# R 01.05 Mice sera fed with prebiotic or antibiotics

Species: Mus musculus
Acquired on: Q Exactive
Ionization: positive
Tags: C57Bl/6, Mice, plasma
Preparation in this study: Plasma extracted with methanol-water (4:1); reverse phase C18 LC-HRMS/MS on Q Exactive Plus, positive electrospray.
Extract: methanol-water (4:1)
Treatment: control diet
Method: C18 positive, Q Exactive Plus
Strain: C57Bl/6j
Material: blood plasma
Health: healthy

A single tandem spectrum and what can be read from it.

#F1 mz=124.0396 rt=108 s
mz:69.024 ab:3
mz:78.906 ab:3
mz:85.097 ab:3
mz:96.045 ab:13 "C5H6NO+"
mz:112.040 ab:24
mz:124.040 ab:100 "C6H6NO2+ precursor"

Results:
F1 (124.0396): Composition C6H6NO2+; not identified further.
